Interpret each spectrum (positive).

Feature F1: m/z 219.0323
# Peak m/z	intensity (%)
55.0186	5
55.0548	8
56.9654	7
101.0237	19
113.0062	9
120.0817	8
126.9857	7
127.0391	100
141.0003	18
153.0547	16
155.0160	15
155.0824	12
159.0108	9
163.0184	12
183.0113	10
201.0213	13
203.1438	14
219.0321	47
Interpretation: Ion formula probably C8H11O5S+. (p = 0.82). RT = 23 s.
Peak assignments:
m/z 55.0186 C3H3O+
m/z 55.0548 C4H7+
m/z 101.0237 C4H5O3+
m/z 113.0062 C5H5OS+
m/z 126.9857 C5H3O2S+
m/z 127.0391 C6H7O3+
m/z 141.0003 C6H5O2S+
m/z 153.0547 C8H9O3+
m/z 155.0160 C7H7O2S+
m/z 159.0108 C6H7O3S+
m/z 183.0113 C8H7O3S+
m/z 201.0213 C8H9O4S+
m/z 219.0321 precursor

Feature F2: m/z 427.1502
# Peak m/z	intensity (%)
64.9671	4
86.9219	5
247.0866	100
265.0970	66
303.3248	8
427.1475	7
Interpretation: Ion formula C22H23N2O7+; adduct and structure open. (p = 0.92). RT = 132 s.
Peak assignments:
m/z 247.0866 C16H11N2O+
m/z 265.0970 C16H13N2O2+
m/z 427.1475 precursor

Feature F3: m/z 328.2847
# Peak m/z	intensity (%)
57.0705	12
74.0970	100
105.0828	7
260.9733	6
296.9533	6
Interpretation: Ion formula C19H38NO3+; adduct and structure open. (p = 0.99). RT = 242 s.
Peak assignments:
m/z 57.0705 C4H9+
m/z 74.0970 C4H12N+

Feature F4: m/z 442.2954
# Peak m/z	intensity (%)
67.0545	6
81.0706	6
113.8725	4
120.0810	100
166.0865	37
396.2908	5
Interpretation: Likely formula C27H39NO4 ([M+H]+, ion C27H40NO4+). Likely class: Carboxylic acids and derivatives. (p = 0.87). RT = 271 s.
Peak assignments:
m/z 67.0545 C5H7+
m/z 81.0706 C6H9+
m/z 120.0810 C8H10N+
m/z 166.0865 C9H12NO2+
m/z 396.2908 C26H38NO2+

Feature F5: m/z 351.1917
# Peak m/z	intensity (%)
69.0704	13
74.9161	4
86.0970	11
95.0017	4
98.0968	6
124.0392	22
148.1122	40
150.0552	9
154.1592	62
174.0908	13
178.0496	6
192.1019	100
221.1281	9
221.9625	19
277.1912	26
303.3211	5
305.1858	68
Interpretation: Likely formula C18H26N2O5 ([M+H]+, ion C18H27N2O5+). Likely class: Carboxylic acids and derivatives. (p = 0.99). RT = 276 s.
Peak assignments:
m/z 69.0704 C5H9+
m/z 86.0970 C5H12N+
m/z 98.0968 C6H12N+
m/z 124.0392 C6H6NO2+
m/z 148.1122 C10H14N+
m/z 150.0552 C8H8NO2+
m/z 154.1592 C10H20N+
m/z 174.0908 C11H12NO+
m/z 178.0496 C9H8NO3+
m/z 192.1019 C11H14NO2+
m/z 221.1281 C12H17N2O2+
m/z 277.1912 C16H25N2O2+
m/z 305.1858 C17H25N2O3+

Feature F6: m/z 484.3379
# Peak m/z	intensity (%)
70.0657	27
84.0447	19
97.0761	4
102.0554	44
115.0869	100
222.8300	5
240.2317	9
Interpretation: Ion formula C25H46N3O6+; adduct and structure open. (p = 0.95). RT = 313 s.
Peak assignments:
m/z 70.0657 C4H8N+
m/z 84.0447 C4H6NO+
m/z 97.0761 C5H9N2+
m/z 102.0554 C4H8NO2+
m/z 115.0869 C5H11N2O+
m/z 240.2317 C15H30NO+

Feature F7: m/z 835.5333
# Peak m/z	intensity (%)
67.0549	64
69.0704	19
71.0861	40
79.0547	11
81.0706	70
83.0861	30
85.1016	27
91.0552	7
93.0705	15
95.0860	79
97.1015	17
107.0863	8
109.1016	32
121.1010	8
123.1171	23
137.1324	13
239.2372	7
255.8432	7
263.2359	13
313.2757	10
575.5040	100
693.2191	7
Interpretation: Lipid PI 34:2 (C43H79O13P, [M+H]+); chains and positions are not fixed. (p = 0.95). RT = 491 s.
Peak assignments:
m/z 67.0549 C5H7+
m/z 69.0704 C5H9+
m/z 71.0861 C5H11+
m/z 79.0547 C6H7+
m/z 81.0706 C6H9+
m/z 83.0861 C6H11+
m/z 85.1016 C6H13+
m/z 91.0552 C7H7+
m/z 93.0705 C7H9+
m/z 95.0860 C7H11+
m/z 97.1015 C7H13+
m/z 107.0863 C8H11+
m/z 109.1016 C8H13+
m/z 121.1010 C9H13+
m/z 123.1171 C9H15+
m/z 137.1324 C10H17+
m/z 239.2372 C16H31O+
m/z 313.2757 C19H37O3+
m/z 575.5040 C37H67O4+

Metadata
The study covers: Botrytis cinerea, Bacillus subtilis
Mass spectrometer: Q Exactive HF
Study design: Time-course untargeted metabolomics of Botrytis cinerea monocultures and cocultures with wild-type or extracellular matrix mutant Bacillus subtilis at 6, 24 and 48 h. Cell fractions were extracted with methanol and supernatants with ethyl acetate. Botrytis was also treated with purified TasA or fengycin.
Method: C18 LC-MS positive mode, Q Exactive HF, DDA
Data set: Botrytis-Bacillus - Interaction
Keywords: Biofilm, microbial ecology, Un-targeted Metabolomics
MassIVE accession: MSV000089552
